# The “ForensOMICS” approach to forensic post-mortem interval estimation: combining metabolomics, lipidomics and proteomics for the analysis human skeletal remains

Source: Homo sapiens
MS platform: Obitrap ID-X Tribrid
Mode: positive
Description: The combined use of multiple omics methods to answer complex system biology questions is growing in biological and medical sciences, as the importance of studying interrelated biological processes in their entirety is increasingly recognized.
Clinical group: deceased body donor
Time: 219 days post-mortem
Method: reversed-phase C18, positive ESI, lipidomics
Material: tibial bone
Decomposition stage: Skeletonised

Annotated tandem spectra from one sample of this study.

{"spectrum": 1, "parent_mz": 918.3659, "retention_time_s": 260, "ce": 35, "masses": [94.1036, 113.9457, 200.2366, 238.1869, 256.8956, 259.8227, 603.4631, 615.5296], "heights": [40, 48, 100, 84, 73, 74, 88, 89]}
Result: No annotation.

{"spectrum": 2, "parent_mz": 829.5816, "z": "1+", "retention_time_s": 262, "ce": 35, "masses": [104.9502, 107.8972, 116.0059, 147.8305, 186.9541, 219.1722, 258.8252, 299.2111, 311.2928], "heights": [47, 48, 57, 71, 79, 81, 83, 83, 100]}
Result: Not annotated.

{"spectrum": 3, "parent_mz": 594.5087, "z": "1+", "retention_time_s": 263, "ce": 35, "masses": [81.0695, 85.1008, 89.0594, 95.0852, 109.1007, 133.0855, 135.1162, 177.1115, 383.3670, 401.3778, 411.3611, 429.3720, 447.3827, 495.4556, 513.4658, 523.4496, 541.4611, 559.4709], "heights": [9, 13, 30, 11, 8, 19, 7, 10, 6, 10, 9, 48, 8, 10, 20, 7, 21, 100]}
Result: Ion C36H68NO5+, likely [M+NH4]+ of C36H64O5; structure open. Confidence 0.91.
Assigned peaks: m/z 81.0695 C6H9+; m/z 85.1008 C6H13+; m/z 95.0852 C7H11+; m/z 109.1007 C8H13+; m/z 135.1162 C10H15+; m/z 401.3778 C28H49O+; m/z 447.3827 C29H51O3+; m/z 495.4556 C35H59O+; m/z 513.4658 C35H61O2+; m/z 523.4496 C36H59O2+; m/z 541.4611 C36H61O3+; m/z 559.4709 C36H63O4+

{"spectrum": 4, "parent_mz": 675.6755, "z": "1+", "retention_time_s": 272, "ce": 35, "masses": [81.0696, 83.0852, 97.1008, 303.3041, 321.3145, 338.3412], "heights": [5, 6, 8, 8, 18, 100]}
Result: The ion is C44H87N2O2+. Confidence 0.98.
Assigned peaks: m/z 81.0696 C6H9+; m/z 83.0852 C6H11+; m/z 97.1008 C7H13+; m/z 303.3041 C22H39+; m/z 321.3145 C22H41O+; m/z 338.3412 C22H44NO+

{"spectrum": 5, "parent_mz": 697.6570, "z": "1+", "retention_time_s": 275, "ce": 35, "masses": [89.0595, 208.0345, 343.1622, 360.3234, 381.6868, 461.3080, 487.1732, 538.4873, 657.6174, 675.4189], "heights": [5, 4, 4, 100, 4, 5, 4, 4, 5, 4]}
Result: The ion is C44H86N2NaO2+. Another ion of the same compound would help confirm this. Confidence 0.97.
Assigned peaks: m/z 360.3234 C22H43NNaO+

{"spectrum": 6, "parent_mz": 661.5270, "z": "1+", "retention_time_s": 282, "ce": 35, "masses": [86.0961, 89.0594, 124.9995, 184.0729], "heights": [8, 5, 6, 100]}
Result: Ion C36H74N2O6P+, likely [M+H]+ of C36H73N2O6P; structure open. Class: Sphingolipids. Confidence 0.98.
Assigned peaks: m/z 86.0961 C5H12N+; m/z 124.9995 C2H6O4P+; m/z 184.0729 C5H15NO4P+

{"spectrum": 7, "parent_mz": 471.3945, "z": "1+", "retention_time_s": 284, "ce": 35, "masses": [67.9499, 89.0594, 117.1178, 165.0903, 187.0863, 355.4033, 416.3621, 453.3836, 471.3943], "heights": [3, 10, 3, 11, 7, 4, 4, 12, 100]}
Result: Formula C30H50N2O2 ([M+H]+), rings plus double bonds: 7. No structure assigned.
Assigned peaks: m/z 165.0903 C10H13O2+; m/z 187.0863 C11H11N2O+; m/z 416.3621 C28H48O2+•; m/z 453.3836 C30H49N2O+; m/z 471.3943 precursor

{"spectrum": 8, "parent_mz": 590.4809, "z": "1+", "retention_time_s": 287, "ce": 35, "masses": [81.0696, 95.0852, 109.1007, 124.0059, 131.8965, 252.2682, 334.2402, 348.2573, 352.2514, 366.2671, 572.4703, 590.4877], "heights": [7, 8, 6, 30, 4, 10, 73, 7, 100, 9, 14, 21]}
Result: Ion C33H68NO5S+, likely [M+H]+ of C33H67NO5S; structure open. Class: Fatty Acyls. Confidence 0.94.
Possible structures for C33H67NO5S [M+H]+ (probability): 2-(hexadecanoylamino)-3-hydroxyheptadecane-1-sulfonic acid, CCCCCCCCCCCCCCCC(=O)NC(CS(=O)(=O)O)C(O)CCCCCCCCCCCCCC: 0.46; CC(C)CCCCCCCCCCCCC(=O)NC(CS(=O)(=O)O)C(O)CCCCCCCCCCCC(C)C (in silico): 0.04; other: 0.50
Assigned peaks: m/z 81.0696 C6H9+; m/z 95.0852 C7H11+; m/z 109.1007 C8H13+; m/z 124.0059 C2H6NO3S+; m/z 252.2682 C17H34N+; m/z 334.2402 C17H36NO3S+; m/z 352.2514 C17H38NO4S+; m/z 366.2671 C18H40NO4S+; m/z 572.4703 C33H66NO4S+

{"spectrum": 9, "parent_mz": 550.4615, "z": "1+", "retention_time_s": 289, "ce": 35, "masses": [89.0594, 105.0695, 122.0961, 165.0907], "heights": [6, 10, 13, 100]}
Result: Best ion formula, uncertain: C37H60NO2+. Confidence 0.60.
Assigned peaks: m/z 105.0695 C8H9+; m/z 122.0961 C8H12N+; m/z 165.0907 C10H13O2+

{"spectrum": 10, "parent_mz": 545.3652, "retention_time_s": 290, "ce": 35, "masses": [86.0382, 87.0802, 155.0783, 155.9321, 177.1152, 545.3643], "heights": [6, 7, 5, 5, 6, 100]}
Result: No confident match or formula.

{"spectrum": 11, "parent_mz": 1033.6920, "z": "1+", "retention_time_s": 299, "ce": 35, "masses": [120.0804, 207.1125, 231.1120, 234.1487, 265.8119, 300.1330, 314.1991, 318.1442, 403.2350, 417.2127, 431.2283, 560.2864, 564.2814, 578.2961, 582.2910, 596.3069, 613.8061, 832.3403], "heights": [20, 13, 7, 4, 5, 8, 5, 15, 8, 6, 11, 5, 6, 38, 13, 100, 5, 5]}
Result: No annotation.

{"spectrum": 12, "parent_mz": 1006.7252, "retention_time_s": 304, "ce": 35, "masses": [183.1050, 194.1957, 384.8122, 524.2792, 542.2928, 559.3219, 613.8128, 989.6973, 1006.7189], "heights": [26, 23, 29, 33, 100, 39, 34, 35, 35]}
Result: Unassigned.

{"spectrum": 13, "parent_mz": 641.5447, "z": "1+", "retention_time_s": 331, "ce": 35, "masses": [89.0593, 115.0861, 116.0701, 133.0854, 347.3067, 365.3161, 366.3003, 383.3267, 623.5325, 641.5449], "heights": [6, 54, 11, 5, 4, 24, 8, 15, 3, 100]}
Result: Ion C37H73N2O6+, likely [M+H]+ of C37H72N2O6; structure open. Class: Carboxylic acids and derivatives. Confidence 0.88.
Possible structures for C37H72N2O6 [M+H]+ (probability): CC(C)CCCCCCCCCCCC(CC(=O)NC(CCCN)C(=O)O)OC(=O)CC(O)CCCCCCCCCC(C)C (in silico): 0.12; CC(C)CCCCCCCCCCCC(O)CC(=O)NC(CCCN)C(=O)OC(CCCCCCCCCC(C)C)CC(=O)O (in silico): 0.04; other: 0.84
Assigned peaks: m/z 115.0861 C5H11N2O+; m/z 116.0701 C5H10NO2+; m/z 365.3161 C22H41N2O2+; m/z 366.3003 C22H40NO3+; m/z 383.3267 C22H43N2O3+; m/z 623.5325 C37H71N2O5+; m/z 641.5449 precursor

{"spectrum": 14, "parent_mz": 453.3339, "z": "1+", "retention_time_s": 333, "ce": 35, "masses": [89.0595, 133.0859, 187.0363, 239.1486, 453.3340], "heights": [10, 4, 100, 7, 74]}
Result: The ion is C28H46NaO3+. Another ion of the same compound would help confirm this. Confidence 0.95.
Assigned peaks: m/z 187.0363 C9H8NaO3+; m/z 453.3340 precursor

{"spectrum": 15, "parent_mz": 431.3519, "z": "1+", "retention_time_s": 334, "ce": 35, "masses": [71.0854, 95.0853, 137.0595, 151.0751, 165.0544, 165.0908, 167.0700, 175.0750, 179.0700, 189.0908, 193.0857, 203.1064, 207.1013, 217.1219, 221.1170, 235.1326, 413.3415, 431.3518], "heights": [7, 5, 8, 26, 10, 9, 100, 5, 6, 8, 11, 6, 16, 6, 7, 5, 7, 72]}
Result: The ion is C28H47O3+. Class: Prenol lipids. Confidence 0.99.
Assigned peaks: m/z 71.0854 C5H11+; m/z 95.0853 C7H11+; m/z 137.0595 C8H9O2+; m/z 151.0751 C9H11O2+; m/z 165.0544 C9H9O3+; m/z 165.0908 C10H13O2+; m/z 167.0700 C9H11O3+; m/z 175.0750 C11H11O2+; m/z 179.0700 C10H11O3+; m/z 189.0908 C12H13O2+; m/z 193.0857 C11H13O3+; m/z 203.1064 C13H15O2+; m/z 207.1013 C12H15O3+; m/z 217.1219 C14H17O2+; m/z 221.1170 C13H17O3+; m/z 235.1326 C14H19O3+; m/z 413.3415 C28H45O2+; m/z 431.3518 precursor

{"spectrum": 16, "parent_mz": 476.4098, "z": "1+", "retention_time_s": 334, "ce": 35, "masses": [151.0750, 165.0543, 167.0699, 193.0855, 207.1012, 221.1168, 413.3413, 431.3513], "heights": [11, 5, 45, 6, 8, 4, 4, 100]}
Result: Best formula C30H53NO3 as [M+H]+; not identified further.
Assigned peaks: m/z 151.0750 C9H11O2+; m/z 165.0543 C9H9O3+; m/z 167.0699 C9H11O3+; m/z 193.0855 C11H13O3+; m/z 207.1012 C12H15O3+; m/z 221.1168 C13H17O3+; m/z 413.3413 C28H45O2+; m/z 431.3513 C28H47O3+

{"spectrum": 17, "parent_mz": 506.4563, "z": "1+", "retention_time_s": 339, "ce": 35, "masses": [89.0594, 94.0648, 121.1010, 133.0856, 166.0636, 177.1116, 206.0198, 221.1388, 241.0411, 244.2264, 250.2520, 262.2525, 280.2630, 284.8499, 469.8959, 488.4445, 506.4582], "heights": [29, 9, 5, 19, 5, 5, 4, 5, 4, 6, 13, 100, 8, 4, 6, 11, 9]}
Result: Ion C32H60NO3+, likely [M+H]+ of C32H59NO3; structure open. Confidence 0.93.
Assigned peaks: m/z 94.0648 C6H8N+; m/z 121.1010 C9H13+; m/z 244.2264 C14H30NO2+; m/z 250.2520 C17H32N+; m/z 262.2525 C18H32N+; m/z 280.2630 C18H34NO+; m/z 488.4445 C32H58NO2+; m/z 506.4582 precursor

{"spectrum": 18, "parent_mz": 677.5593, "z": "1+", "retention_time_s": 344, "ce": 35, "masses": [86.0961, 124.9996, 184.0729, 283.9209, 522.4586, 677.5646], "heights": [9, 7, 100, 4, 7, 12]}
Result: [M+H]+ of SM 32:0;O2, C37H77N2O6P (rule-based lipid annotation).
Assigned peaks: m/z 86.0961 C5H12N+; m/z 124.9996 C2H6O4P+; m/z 184.0729 C5H15NO4P+; m/z 677.5646 precursor

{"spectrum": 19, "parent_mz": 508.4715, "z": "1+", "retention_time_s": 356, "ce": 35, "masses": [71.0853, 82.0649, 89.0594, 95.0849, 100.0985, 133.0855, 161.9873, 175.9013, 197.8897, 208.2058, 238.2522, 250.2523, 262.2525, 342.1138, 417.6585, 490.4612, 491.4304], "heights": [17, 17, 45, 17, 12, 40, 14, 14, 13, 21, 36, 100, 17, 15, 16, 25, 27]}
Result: [M+H]+ of Cer 32:2;O2, C32H61NO3. Confidence 0.99.
Assigned peaks: m/z 71.0853 C5H11+; m/z 82.0649 C5H8N+; m/z 95.0849 C7H11+; m/z 208.2058 C14H26N+; m/z 238.2522 C16H32N+; m/z 250.2523 C17H32N+; m/z 262.2525 C18H32N+; m/z 490.4612 C32H60NO2+

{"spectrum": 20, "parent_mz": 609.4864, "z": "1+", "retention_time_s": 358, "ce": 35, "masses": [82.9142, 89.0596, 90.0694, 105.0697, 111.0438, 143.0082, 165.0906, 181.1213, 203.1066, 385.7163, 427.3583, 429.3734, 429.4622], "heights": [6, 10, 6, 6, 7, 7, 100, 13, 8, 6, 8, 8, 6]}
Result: The ion is C40H65O4+. Confidence 0.92.
Assigned peaks: m/z 105.0697 C8H9+; m/z 111.0438 C6H7O2+; m/z 165.0906 C10H13O2+; m/z 181.1213 C11H17O2+; m/z 203.1066 C13H15O2+

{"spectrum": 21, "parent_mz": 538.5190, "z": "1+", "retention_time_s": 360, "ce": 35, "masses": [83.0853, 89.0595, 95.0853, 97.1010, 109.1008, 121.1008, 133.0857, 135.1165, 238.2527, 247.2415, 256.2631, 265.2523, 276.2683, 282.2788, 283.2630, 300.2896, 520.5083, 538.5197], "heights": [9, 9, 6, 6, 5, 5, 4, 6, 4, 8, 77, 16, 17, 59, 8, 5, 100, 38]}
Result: The ion is C34H68NO3+. Class: Sphingolipids. Confidence 1.00.
Assigned peaks: m/z 83.0853 C6H11+; m/z 95.0853 C7H11+; m/z 97.1010 C7H13+; m/z 109.1008 C8H13+; m/z 121.1008 C9H13+; m/z 135.1165 C10H15+; m/z 238.2527 C16H32N+; m/z 247.2415 C18H31+; m/z 256.2631 C16H34NO+; m/z 265.2523 C18H33O+; m/z 276.2683 C19H34N+; m/z 282.2788 C18H36NO+; m/z 283.2630 C18H35O2+; m/z 300.2896 C18H38NO2+; m/z 520.5083 C34H66NO2+; m/z 538.5197 precursor

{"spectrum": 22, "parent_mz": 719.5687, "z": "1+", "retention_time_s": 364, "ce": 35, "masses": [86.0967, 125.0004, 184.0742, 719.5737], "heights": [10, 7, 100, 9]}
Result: [M+H]+ of SM 34:1;O3, C39H79N2O7P. Another ion of the same compound would help confirm this. Confidence 0.91.
Assigned peaks: m/z 86.0967 C5H12N+; m/z 125.0004 C2H6O4P+; m/z 184.0742 C12H10NO+; m/z 719.5737 precursor

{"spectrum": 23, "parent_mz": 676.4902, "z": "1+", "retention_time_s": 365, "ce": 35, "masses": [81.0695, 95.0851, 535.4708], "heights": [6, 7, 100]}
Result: phosphatidylethanolamine; PE 31:1; C36H70NO8P; [M+H]+.
Assigned peaks: m/z 81.0695 C6H9+; m/z 95.0851 C7H11+; m/z 535.4708 C34H63O4+

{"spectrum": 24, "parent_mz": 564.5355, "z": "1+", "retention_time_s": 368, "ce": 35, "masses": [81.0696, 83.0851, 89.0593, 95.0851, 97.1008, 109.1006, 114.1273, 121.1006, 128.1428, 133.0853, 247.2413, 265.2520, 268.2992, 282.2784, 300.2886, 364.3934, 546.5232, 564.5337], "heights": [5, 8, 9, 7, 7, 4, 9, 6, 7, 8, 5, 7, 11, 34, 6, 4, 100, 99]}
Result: The ion is C36H70NO3+. Confidence 0.99.
Assigned peaks: m/z 81.0696 C6H9+; m/z 83.0851 C6H11+; m/z 95.0851 C7H11+; m/z 97.1008 C7H13+; m/z 109.1006 C8H13+; m/z 114.1273 C7H16N+; m/z 121.1006 C9H13+; m/z 128.1428 C8H18N+; m/z 247.2413 C18H31+; m/z 265.2520 C18H33O+; m/z 268.2992 C18H38N+; m/z 282.2784 C18H36NO+; m/z 300.2886 C18H38NO2+; m/z 364.3934 C25H50N+; m/z 546.5232 C36H68NO2+; m/z 564.5337 precursor

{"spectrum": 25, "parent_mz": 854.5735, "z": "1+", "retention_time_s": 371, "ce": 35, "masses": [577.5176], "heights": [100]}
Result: [M+NH4]+ of PI 34:1, C43H81O13P (rule-based lipid annotation).
Assigned peaks: m/z 577.5176 C37H69O4+

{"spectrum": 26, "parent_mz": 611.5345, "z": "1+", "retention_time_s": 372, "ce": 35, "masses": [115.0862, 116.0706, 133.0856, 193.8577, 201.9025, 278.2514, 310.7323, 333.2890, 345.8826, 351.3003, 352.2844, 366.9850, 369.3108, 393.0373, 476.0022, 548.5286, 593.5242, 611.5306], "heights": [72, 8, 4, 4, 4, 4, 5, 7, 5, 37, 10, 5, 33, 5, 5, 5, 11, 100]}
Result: Ion C36H71N2O5+, likely [M+H]+ of C36H70N2O5; structure open. Class: Carboxylic acids and derivatives. Confidence 0.95.
Possible structures for C36H70N2O5 [M+H]+ (probability): CCCCCCCCCCCCCC(CC(=O)NC(CCCN)C(=O)O)OC(=O)CCCCCCCCCCCC(C)C (in silico): 0.08; CCCCCCCCCCCCCCC(=O)OC(CCCCCCCCCCCCC)CC(=O)NC(CCCN)C(=O)O (in silico): 0.03; CC(C)CCCCCCCCCCCC(=O)OC(CCCCCCCCCCC(C)C)CC(=O)NC(CCCN)C(=O)O (in silico): 0.03; other: 0.86
Assigned peaks: m/z 115.0862 C5H11N2O+; m/z 116.0706 C5H10NO2+; m/z 333.2890 C21H37N2O+; m/z 351.3003 C21H39N2O2+; m/z 352.2844 C21H38NO3+; m/z 369.3108 C21H41N2O3+; m/z 593.5242 C36H69N2O4+; m/z 611.5306 precursor

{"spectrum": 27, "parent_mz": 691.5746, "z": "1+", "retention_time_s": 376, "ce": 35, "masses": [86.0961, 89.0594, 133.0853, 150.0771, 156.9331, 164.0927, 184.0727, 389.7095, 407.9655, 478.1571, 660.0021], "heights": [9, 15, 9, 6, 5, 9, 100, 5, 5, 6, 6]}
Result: sphingomyelin; SM 33:0;O2; C38H79N2O6P; [M+H]+.
Assigned peaks: m/z 86.0961 C5H12N+; m/z 184.0727 C5H15NO4P+

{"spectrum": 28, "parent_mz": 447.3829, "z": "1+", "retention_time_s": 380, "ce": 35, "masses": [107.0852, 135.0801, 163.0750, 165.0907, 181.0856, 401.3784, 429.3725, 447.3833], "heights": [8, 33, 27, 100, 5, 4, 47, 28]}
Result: The ion is C29H51O3+. Confidence 1.00.
Assigned peaks: m/z 107.0852 C8H11+; m/z 135.0801 C9H11O+; m/z 163.0750 C10H11O2+; m/z 165.0907 C10H13O2+; m/z 181.0856 C10H13O3+; m/z 429.3725 C29H49O2+; m/z 447.3833 precursor

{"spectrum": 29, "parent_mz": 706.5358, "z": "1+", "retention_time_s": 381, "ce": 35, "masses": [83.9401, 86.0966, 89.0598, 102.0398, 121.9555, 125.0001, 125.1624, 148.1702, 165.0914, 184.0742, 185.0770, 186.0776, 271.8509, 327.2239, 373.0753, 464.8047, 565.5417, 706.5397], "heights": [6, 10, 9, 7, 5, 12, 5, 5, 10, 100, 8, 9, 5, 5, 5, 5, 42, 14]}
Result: Lipid: PC 30:0 (C38H76NO8P, [M+H]+).
Assigned peaks: m/z 86.0966 C5H12N+; m/z 125.0001 C2H6O4P+; m/z 165.0914 C10H13O2+; m/z 184.0742 C12H10NO+; m/z 706.5397 precursor
